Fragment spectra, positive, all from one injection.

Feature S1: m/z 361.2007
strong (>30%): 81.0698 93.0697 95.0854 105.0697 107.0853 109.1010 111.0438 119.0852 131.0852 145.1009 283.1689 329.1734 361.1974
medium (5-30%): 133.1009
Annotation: Unknown. RT = 9.6 min

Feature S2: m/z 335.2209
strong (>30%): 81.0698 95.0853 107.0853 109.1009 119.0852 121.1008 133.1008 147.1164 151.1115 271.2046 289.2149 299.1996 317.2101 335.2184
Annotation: No annotation. RT = 9.6 min

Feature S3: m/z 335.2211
strong (>30%): 81.0699 [C6H9+] 95.0853 [C7H11+] 109.1010 [C8H13+] 121.1009 133.1009 147.1166 [C11H15+] 165.0544 [C9H9O3+] 166.0578 167.0595 271.2049 [C19H27O+ loss of CH2O2 + H2O] 289.2144 299.1996 [C20H27O2+ loss of 2 H2O] 317.2104 [C20H29O3+ loss of H2O] 335.2218 [precursor]
Annotation: C20H31O4+; most likely C20H30O4 as [M+H]+. No structure assigned. RT = 9.7 min

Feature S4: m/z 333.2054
strong (>30%): 81.0335 [C5H5O+] 81.0698 [C6H9+] 93.0697 [C7H9+] 95.0489 [C6H7O+] 95.0853 [C7H11+] 125.0594 [C7H9O2+] 133.1008 135.0801 [C9H11O+] 149.0958 [C10H13O+] 165.0543 [C9H9O3+] 269.1891 [C19H25O+ loss of CH2O2 + H2O] 297.1839 [C20H25O2+ loss of 2 H2O] 315.1945 [C20H27O3+ loss of H2O] 333.2058 [precursor]
Annotation: The ion is C20H29O4+. Class: Prenol lipids. RT = 9.8 min

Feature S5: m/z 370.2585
strong (>30%): 259.1685 [C17H23O2+] 277.1789 [C17H25O3+ loss of C3H11NO2] 295.1893 [C17H27O4+ loss of C3H9NO] 335.2211 [C20H31O4+ loss of H2O + NH3] 353.2319 [C20H33O5+ loss of NH3]
medium (5-30%): 109.1009 [C8H13+] 119.0853 [C9H11+] 121.1009 161.1321 [C12H17+] 235.1687 [C15H23O2+] 271.2049 [C19H27O+ loss of CH9NO4] 289.2153 [C19H29O2+ loss of CH7NO3] 293.2100 [C18H29O3+ loss of C2H7NO2] 317.2103 [C20H29O3+ loss of 2 H2O + NH3]
Annotation: C20H36NO5+; most likely C20H32O5 as [M+NH4]+. No structure assigned. RT = 9.8 min

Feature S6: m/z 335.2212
strong (>30%): 81.0699 [C6H9+] 95.0854 [C7H11+] 107.0854 [C8H11+] 109.1010 [C8H13+] 119.0853 [C9H11+] 121.1009 133.1009 147.1165 [C11H15+] 173.1321 [C13H17+] 271.2047 [C19H27O+ loss of CH2O2 + H2O] 289.2146 [C19H29O2+ loss of CH2O2] 299.1996 [C20H27O2+ loss of 2 H2O] 317.2102 [C20H29O3+ loss of H2O] 335.2183 [precursor]
Annotation: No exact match. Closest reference: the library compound, CC1CCC2(CO)C(C(=O)O)=CCCC2C1(C)CCC(CO)CCO ([M+H-2H2O]+ 319.2268), shifted by +15.9949 (+O). That gives C20H31O4+. The formula is firmer than the structure. Co-elutes with S5, which gives this ion as a fragment: possibly formed in the source. RT = 9.9 min

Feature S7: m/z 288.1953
strong (>30%): 167.1427 [C11H19O+] 242.1897 [C17H24N+ loss of CH2O2]
medium (5-30%): 125.0958 [C8H13O+] 185.1532 [C11H21O2+] 200.1428 [C14H18N+ loss of C4H8O2] 218.1535 [C14H20NO+ loss of C4H6O] 260.2001 [C17H26NO+ loss of CO]
weak (<5%): 104.0492 [C7H6N+] 107.0853 109.1009 122.0597 [C7H8NO+] 149.1322 [C11H17+] 172.1115 214.1584 [C15H20N+ loss of C3H6O2]
Annotation: The ion is C18H26NO2+. RT = 9.9 min

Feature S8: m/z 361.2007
strong (>30%): 93.0697 [C7H9+] 107.0853 [C8H11+] 131.0853 [C10H11+] 145.1009 153.0907 [C9H13O2+] 283.1684 [C19H23O2+ loss of C2H6O3] 311.1628 [C20H23O3+ loss of CH6O2] 315.1952 [C20H27O3+ loss of CH2O2] 329.1737 [C20H25O4+ loss of CH4O] 343.1895 [C21H27O4+ loss of H2O]
medium (5-30%): 95.0853 [C7H11+] 105.0696 [C8H9+] 119.0853 [C9H11+] 139.0751 [C8H11O2+]
Annotation: The ion is C21H29O5+. RT = 9.9 min

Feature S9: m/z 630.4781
strong (>30%): 117.0907 [C6H13O2+] 175.1326 [C9H19O3+]
medium (5-30%): 95.0854 [C7H11+] 99.0801 [C6H11O+] 101.0958 [C6H13O+] 107.0851 [C8H11+] 115.0752 [C6H11O2+] 121.1009 131.1063 [C7H15O2+] 189.1481 [C10H21O3+] 233.1739 [C12H25O4+] 447.3459
weak (<5%): 81.0698 [C6H9+] 97.0647 [C6H9O+]
Annotation: C31H68NO11+; most likely C31H64O11 as [M+NH4]+. No structure assigned. Class: Organooxygen compounds. RT = 9.9 min.
Structure candidates for C31H64O11 [M+NH4]+, most likely first: COC(C)COC(C)COC(C)COC(C)COC(C)COC(C)COC(C)COC(C)COC(C)COC(C)CO (0.34); COCC(C)OCC(C)OCC(C)OCC(C)OCC(C)OCC(C)OCC(C)OCC(C)OCC(C)OCC(C)O (in silico) (0.07); not listed (0.59)

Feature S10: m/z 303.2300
strong (>30%): 105.0697 [C8H9+] 119.0852 [C9H11+] 125.0958 [C8H13O+] 145.1008 187.1477 [C14H19+] 199.1476 [C15H19+]
medium (5-30%): 99.0802 [C6H11O+] 113.0958 [C7H13O+] 127.1114 [C8H15O+] 157.1008 [C12H13+] 159.1165 183.1164 193.1583 [C13H21O+] 285.2204 [C20H29O+ loss of H2O]
Annotation: The ion is C20H31O2+. RT = 10.1 min

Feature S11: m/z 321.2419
strong (>30%): 81.0698 [C6H9+] 93.0697 [C7H9+] 95.0853 [C7H11+] 107.0852 [C8H11+] 109.1009 [C8H13+] 119.0853 [C9H11+] 121.1008 123.1165 [C9H15+] 135.1164 [C10H15+] 145.1008 147.1165 [C11H15+] 285.2210 [C20H29O+ loss of 2 H2O] 303.2316 [C20H31O2+ loss of H2O] 321.2424 [precursor]
Annotation: The ion is C20H33O3+. RT = 10.1 min

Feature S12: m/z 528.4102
strong (>30%): 89.0596 [C4H9O2+] 133.0857
medium (5-30%): 85.1012 [C6H13+] 177.1120 [C8H17O4+] 371.2270 [C16H35O9+] 511.3830 [C26H55O9+ loss of NH3]
weak (<5%): 87.0440 [C4H7O2+] 95.0855 109.1011 117.0907 141.1634 221.1380 [C10H21O5+] 283.1744 [C12H27O7+] 447.3463
Annotation: C26H58NO9+; most likely C26H54O9 as [M+NH4]+. No structure assigned. RT = 10.3 min.
Structure candidates for C26H54O9 [M+NH4]+, most likely first: CCCCCCCCCCOCCOCCOCCOCCOCCOCCOCCOCCO (0.46); CC(C)CCCCCCCOCCOCCOCCOCCOCCOCCOCCOCCO (0.05); not listed (0.49)

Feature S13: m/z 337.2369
strong (>30%): 123.1165 [C9H15+] 199.0960 [C10H15O4+] 301.2152 [C20H29O2+ loss of 2 H2O] 319.2260 [C20H31O3+ loss of H2O]
medium (5-30%): 95.0853 [C7H11+] 107.0853 [C8H11+] 109.1010 [C8H13+] 149.1322 [C11H17+] 157.0858 [C8H13O3+] 171.1013 [C9H15O3+] 201.1633 [C15H21+] 223.1322 [C13H19O3+] 283.2047 [C20H27O+ loss of 3 H2O] 337.2366 [precursor]
Annotation: The ion is C20H33O4+. RT = 10.3 min

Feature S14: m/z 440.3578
strong (>30%): 89.0596 [C4H9O2+] 133.0856 283.1743 [C12H27O7+]
medium (5-30%): 85.1011 [C6H13+] 177.1118 [C8H17O4+] 423.3309 [C22H47O7+ loss of NH3]
weak (<5%): 87.0440 195.1223 [C8H19O5+] 239.1485 [C10H23O6+]
Annotation: C22H50NO7+; most likely C22H46O7 as [M+NH4]+. No structure assigned. Class: Organooxygen compounds. RT = 10.3 min.
Structure candidates for C22H46O7 [M+NH4]+, most likely first: CCCCCCCCCCOCCOCCOCCOCCOCCOCCO (0.45); CC(C)CCCCCCCOCCOCCOCCOCCOCCOCCO (0.06); not listed (0.49)

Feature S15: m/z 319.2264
strong (>30%): 95.0854 [C7H11+] 109.1011 [C8H13+] 157.0857 [C8H13O3+] 201.1634 [C15H21+] 301.2151 [C20H29O2+ loss of H2O] 319.2266 [precursor]
medium (5-30%): 81.0699 [C6H9+] 107.0854 [C8H11+] 113.0595 [C6H9O2+] 119.0854 [C9H11+] 121.1009 123.1166 [C9H15+] 133.1009 273.2204 [C19H29O+ loss of CH2O2]
Annotation: The ion is C20H31O3+. RT = 10.3 min

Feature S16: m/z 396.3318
strong (>30%): 89.0596 [C4H9O2+] 133.0857 239.1486 [C10H23O6+]
medium (5-30%): 85.1012 [C6H13+] 151.0963 [C6H15O4+] 177.1119 [C8H17O4+] 195.1223 [C8H19O5+] 379.3051 [C20H43O6+ loss of NH3]
weak (<5%): 343.2632
Annotation: C20H46NO6+; most likely C20H42O6 as [M+NH4]+. No structure assigned. Class: Organooxygen compounds. RT = 10.3 min.
Structure candidates for C20H42O6 [M+NH4]+, most likely first: 2-[2-[2-[2-(2-decoxyethoxy)ethoxy]ethoxy]ethoxy]ethanol, CCCCCCCCCCOCCOCCOCCOCCOCCO (0.52); CCCCC(C)CCCCOCCOCCOCCOCCOCCO (0.06); CCCCCCC(C)CCOCCOCCOCCOCCOCCO (0.05); CC(C)CCCCCCCOCCOCCOCCOCCOCCO (0.04); CCCCCC(C)CCCOCCOCCOCCOCCOCCO (0.04); not listed (0.29)

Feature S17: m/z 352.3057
strong (>30%): 89.0596 133.0857 195.1224 [C8H19O5+]
medium (5-30%): 85.1012 [C6H13+] 107.0701 [C4H11O3+] 151.0963 [C6H15O4+] 177.1119 335.2797
weak (<5%): 301.2156 317.2466
Annotation: C18H42NO5+; most likely C18H38O5 as [M+NH4]+. No structure assigned. RT = 10.3 min.
Structure candidates for C18H38O5 [M+NH4]+, most likely first: 2-[2-[2-(2-decoxyethoxy)ethoxy]ethoxy]ethanol, CCCCCCCCCCOCCOCCOCCOCCO (0.37); 2-[2-[2-[2-(8-methylnonoxy)ethoxy]ethoxy]ethoxy]ethanol, CC(C)CCCCCCCOCCOCCOCCOCCO (0.05); not listed (0.58)

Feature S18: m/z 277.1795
strong (>30%): 161.0959 [C11H13O+] 165.0544 [C9H9O3+] 203.1063 [C13H15O2+ loss of C4H10O] 221.1170 [C13H17O3+ loss of C4H8]
medium (5-30%): 163.0751 [C10H11O2+] 175.1115 [C12H15O+] 179.1064 [C11H15O2+ loss of C6H10O] 219.1377 [C14H19O2+ loss of C3H6O] 277.1794 [precursor]
weak (<5%): 133.1010 137.0594 [C8H9O2+] 161.0600 259.1686 [C17H23O2+ loss of H2O] 259.2049
Annotation: The ion is C17H25O3+. RT = 10.3 min

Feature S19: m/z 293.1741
strong (>30%): 237.1114 [C13H17O4+ loss of C4H8] 293.1734 [precursor]
medium (5-30%): 111.0437 [C6H7O2+] 153.0542 [C8H9O3+] 181.0489 [C9H9O4+] 191.1060 [C12H15O2+] 209.1166 [C12H17O3+ loss of C5H8O] 219.1011 [C13H15O3+ loss of C4H10O] 251.1268 [C14H19O4+ loss of C3H6]
weak (<5%): 107.0852 [C8H11+] 149.1320 [C11H17+] 163.1112 [C11H15O+] 173.0956 [C12H13O+] 195.1009 [C11H15O3+ loss of C6H10O]
Annotation: C17H25O4+; most likely C17H24O4 as [M+H]+. No structure assigned. RT = 10.4 min

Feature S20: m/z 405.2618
strong (>30%): 149.0231 [C8H5O3+] 405.2585 [precursor]
medium (5-30%): 81.0699 [C6H9+] 93.0698 [C7H9+] 95.0854 [C7H11+] 107.0854 [C8H11+] 109.1010 [C8H13+] 119.0853 [C9H11+] 121.1009 123.1166 [C9H15+] 127.1115 [C8H15O+] 135.1165 [C10H15+] 147.1166 [C11H15+] 167.0337 [C8H7O4+]
Annotation: C24H37O5+; most likely C24H36O5 as [M+H]+. No structure assigned. Class: Benzene and substituted derivatives. RT = 10.4 min.
Structure candidates for C24H36O5 [M+H]+, most likely first: 2-O-octanoyl 1-O-octyl benzene-1,2-dicarboxylate, CCCCCCCCOC(=O)c1ccccc1C(=O)OC(=O)CCCCCCC (0.07); CCCCC(CC)COC(=O)c1ccccc1C(=O)OCC(CC)CCC(C)=O (in silico) (0.05); CCCCCCCCOC(=O)c1ccccc1C(=O)OCCCCCCCC=O (in silico) (0.03); not listed (0.85)
